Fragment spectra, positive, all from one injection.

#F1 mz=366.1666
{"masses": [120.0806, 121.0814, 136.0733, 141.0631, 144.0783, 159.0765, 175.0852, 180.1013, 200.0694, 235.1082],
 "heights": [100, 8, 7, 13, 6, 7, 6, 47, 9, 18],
 "label": ["C8H10N+", "", "", "", "", "C6H11N2O3+", "C10H11N2O+", "C10H14NO2+", "C12H10NO2+", ""]}
Call: Level 3: related to the [M+H]+ ion of 3-amino-4-((1-methoxy-1-oxo-3-phenylpropan-2-yl)amino)-2-oxobutanoic acid, COC(=O)C(Cc1ccccc1)NCC(N)C(=O)C(=O)O, with +C3H5NO (+71.0371 Da). Likely C17H23N3O6, observed as [M+H]+. The scaffold is a hypothesis. Retention 2.9 min.

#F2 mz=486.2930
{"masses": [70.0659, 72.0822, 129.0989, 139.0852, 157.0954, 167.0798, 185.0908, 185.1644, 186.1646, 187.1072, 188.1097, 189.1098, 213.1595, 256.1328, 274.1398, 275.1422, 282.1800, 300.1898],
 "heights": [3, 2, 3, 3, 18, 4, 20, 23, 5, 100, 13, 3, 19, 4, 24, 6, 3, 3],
 "label": ["", "", "", "", "", "", "C8H13N2O3+", "C10H21N2O+", "", "C8H15N2O3+", "", "", "C11H21N2O2+", "", "", "", "", ""]}
Call: C22H40N5O7+; most likely C22H39N5O7 as [M+H]+. No structure assigned. Retention 2.3 min.
Candidates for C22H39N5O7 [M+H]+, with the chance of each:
CC(C)CC(NC(=O)C(N)C(C)C)C(=O)NC(CO)C(=O)N1CCCC1C(=O)NC(C)C(=O)O (11%)
CCC(C)C(NC(=O)C(N)C(C)C)C(=O)NC(CO)C(=O)N1CCCC1C(=O)NC(C)C(=O)O (in silico) (3%)
something else (86%)

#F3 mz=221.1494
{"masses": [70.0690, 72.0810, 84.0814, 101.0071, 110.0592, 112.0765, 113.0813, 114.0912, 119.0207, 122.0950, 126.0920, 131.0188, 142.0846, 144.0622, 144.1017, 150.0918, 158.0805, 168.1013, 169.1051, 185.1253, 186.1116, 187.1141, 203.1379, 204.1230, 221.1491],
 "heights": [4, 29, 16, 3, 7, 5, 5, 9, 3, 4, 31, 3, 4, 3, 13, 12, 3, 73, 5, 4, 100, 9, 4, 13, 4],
 "label": ["", "C4H10N+", "C5H10N+", "", "C6H8NO+", "", "", "C6H12NO+", "", "", "", "", "", "", "C7H14NO2+", "C9H12NO+", "", "C9H14NO2+", "", "", "C9H16NO3+", "", "", "C9H18NO4+", "C9H21N2O4+ precursor"]}
Call: C9H21N2O4+; most likely C9H20N2O4 as [M+H]+. No structure assigned. Retention 0.2 min.
Candidates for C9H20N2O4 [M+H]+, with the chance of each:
NCCCCNCC(=O)C(O)C(O)CO (in silico) (18%)
something else (82%)

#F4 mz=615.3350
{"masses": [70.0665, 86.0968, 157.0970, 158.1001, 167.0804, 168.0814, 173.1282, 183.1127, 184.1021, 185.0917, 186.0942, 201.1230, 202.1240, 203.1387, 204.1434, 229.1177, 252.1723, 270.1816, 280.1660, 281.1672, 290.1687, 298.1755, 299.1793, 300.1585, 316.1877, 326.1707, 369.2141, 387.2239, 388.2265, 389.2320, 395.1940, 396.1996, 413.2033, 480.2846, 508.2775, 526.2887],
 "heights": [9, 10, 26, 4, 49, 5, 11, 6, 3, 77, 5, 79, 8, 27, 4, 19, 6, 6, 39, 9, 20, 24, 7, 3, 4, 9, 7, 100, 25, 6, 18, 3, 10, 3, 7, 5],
 "label": ["", "C5H12N+", "C7H13N2O2+", "", "C8H11N2O2+", "", "C8H17N2O2+", "C9H15N2O2+", "", "C8H13N2O3+", "", "C9H17N2O3+", "", "C9H19N2O3+", "", "", "", "", "", "", "", "C14H24N3O4+", "", "", "", "C15H24N3O5+", "", "", "", "", "C20H29NO7+•", "", "", "", "", ""]}
Call: C27H47N6O10+; most likely C27H46N6O10 as [M+H]+. No structure assigned. Class: Polypeptides. Retention 3.3 min.

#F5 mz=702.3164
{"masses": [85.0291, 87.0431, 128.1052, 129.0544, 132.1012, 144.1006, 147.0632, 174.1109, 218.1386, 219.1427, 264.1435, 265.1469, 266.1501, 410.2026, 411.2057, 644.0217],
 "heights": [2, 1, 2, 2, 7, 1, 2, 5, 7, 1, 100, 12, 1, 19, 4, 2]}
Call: No annotation. Retention 2.6 min.

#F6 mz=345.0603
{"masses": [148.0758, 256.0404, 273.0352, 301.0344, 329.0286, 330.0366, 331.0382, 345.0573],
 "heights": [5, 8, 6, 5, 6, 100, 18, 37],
 "label": ["", "", "", "C15H9O7+", "C16H9O8+", "C16H10O8+•", "", "C17H13O8+ precursor"]}
Call: C17H13O8+; most likely C17H12O8 as [M+H]+. No structure assigned. Retention 4.7 min.

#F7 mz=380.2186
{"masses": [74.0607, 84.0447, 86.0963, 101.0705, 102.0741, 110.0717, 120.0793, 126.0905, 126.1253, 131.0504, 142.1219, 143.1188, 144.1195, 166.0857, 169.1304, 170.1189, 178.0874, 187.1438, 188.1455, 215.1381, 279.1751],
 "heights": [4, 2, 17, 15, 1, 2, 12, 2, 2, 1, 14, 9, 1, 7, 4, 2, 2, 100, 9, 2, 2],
 "label": ["", "", "C5H12N+", "C4H9N2O+", "", "", "C8H10N+", "", "", "", "C8H16NO+", "", "", "C9H12NO2+", "", "", "", "C9H19N2O2+", "", "", ""]}
Call: C19H30N3O5+; most likely C19H29N3O5 as [M+H]+. No structure assigned. Retention 3.3 min.
Candidates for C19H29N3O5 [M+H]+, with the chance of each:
Thr-Ile-Phe, CCC(C)C(NC(=O)C(N)C(C)O)C(=O)NC(Cc1ccccc1)C(=O)O (44%)
Thr-Leu-Phe, CC(C)CC(NC(=O)C(N)C(C)O)C(=O)NC(Cc1ccccc1)C(=O)O (7%)
something else (49%)

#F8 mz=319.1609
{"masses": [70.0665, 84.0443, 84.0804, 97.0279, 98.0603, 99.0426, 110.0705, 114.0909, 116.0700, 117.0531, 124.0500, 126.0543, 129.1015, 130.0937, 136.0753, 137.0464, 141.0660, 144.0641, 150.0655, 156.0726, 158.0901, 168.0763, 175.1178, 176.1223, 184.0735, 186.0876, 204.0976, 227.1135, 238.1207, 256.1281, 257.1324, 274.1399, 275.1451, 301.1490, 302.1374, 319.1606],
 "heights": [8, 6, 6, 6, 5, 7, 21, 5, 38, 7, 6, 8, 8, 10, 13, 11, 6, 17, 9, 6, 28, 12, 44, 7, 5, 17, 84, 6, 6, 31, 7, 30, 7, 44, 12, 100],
 "label": ["", "C4H6NO+", "C5H10N+", "C5H5O2+", "C5H8NO+", "", "C5H8N3+", "C6H12NO+", "C5H10NO2+", "", "C5H6N3O+", "C6H8NO2+", "C6H13N2O+", "", "C8H10NO+", "C7H7NO2+•", "C6H9N2O2+", "C6H10NO3+", "C7H8N3O+", "", "", "C7H10N3O2+", "C6H15N4O2+", "", "", "", "C7H14N3O4+", "C9H15N4O3+", "", "C11H18N3O4+", "", "C11H20N3O5+", "", "C12H21N4O5+", "", "C12H23N4O6+ precursor"]}
Call: C12H23N4O6+; most likely C12H22N4O6 as [M+H]+. No structure assigned. Retention 0.3 min.
Candidates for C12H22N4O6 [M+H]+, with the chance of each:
Imidazolone A, NC(CCCN=C1NC(=O)C(CC(O)C(O)CO)N1)C(=O)O (42%)
NC1=NC(CC(O)C(O)CO)C(=O)N1CCCC(N)C(=O)O (13%)
N=C1NC(=O)C(CC(O)C(O)CO)N1CCCC(N)C(=O)O (5%)
CC1(O)NC(=NCCCC(N)C(=O)O)NC(C)(C(=O)O)C1O (5%)
something else (35%)

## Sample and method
Source: Homo sapiens
MS platform: impact
Study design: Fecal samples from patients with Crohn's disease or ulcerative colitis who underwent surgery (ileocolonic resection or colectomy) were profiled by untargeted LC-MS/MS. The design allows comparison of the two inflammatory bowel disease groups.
Sample metadata: treatment: surgery (ileocolonic resection or colectomy); material: feces; clinical group: Crohn's disease
Data set: SEED Grants - IBD Fecal
Keywords: GNPS, IBD, Fecal, Metabolomics
Accession: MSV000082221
